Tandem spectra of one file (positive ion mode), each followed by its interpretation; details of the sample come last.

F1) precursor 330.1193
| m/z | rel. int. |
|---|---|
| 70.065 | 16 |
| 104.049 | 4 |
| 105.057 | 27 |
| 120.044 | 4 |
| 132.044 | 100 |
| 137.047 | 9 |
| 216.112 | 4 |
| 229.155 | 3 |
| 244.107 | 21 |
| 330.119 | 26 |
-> Fragment formulas: 244.107 C13H14N3O2+, 132.044 C8H6NO+, 120.044 C7H6NO+, 70.065 C4H8N+. Best ion formula, uncertain: C15H16N5O4+. Confidence 0.77. It comes off at 3.4 min.

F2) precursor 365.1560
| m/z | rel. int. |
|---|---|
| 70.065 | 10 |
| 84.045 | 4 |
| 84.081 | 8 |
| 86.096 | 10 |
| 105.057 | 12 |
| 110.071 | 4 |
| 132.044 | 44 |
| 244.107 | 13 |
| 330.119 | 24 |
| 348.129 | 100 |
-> Fragment formulas: 348.129 C15H18N5O5+, 132.044 C8H6NO+. Composition C15H21N6O5+; not identified further. Confidence 0.94. It comes off at 3.4 min.

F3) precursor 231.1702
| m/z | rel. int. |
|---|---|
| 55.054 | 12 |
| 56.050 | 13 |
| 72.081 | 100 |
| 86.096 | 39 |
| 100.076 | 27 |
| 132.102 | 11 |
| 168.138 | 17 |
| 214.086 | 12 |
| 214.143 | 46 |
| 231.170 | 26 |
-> C11H23N2O3+; most likely C11H22N2O3 as [M+H]+. No structure assigned. Class: Carboxylic acids and derivatives. Confidence 0.99. It comes off at 3.4 min.
Possible structures for C11H22N2O3 [M+H]+ (probability): Valylleucine, CC(C)CC(NC(=O)C(N)C(C)C)C(=O)O: 0.15 | ValylIsoleucine, CCC(C)C(NC(=O)C(N)C(C)C)C(=O)O: 0.09 | something else: 0.76

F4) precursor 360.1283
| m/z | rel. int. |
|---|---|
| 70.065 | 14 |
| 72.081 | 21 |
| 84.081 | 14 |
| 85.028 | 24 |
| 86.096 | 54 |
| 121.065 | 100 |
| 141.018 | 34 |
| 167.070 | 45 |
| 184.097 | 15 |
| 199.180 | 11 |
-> Assigned ions: 167.070 C9H11O3+, 121.065 C8H9O+. Composition C15H22NO9+; not identified further. Class: Organooxygen compounds. Confidence 0.98. It comes off at 3.4 min.

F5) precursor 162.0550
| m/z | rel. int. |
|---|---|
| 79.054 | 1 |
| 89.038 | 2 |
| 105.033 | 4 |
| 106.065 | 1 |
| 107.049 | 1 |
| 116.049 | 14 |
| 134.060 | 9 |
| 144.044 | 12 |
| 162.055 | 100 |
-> Main product ions: 144.044 C9H6NO+, 134.060 C8H8NO+, 116.049 C8H6N+. Composition C9H8NO2+; not identified further. Class: Quinolines and derivatives. Confidence 1.00. It comes off at 3.5 min.

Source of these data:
Organism or sample type: Mus musculus
Mass spectrometer: Q Exactive
Material: feces
Extract: 70% methanol
Title: BAAT knockout mouse metabolome
Keywords: Mouse, bile acid, BAAT
Accession: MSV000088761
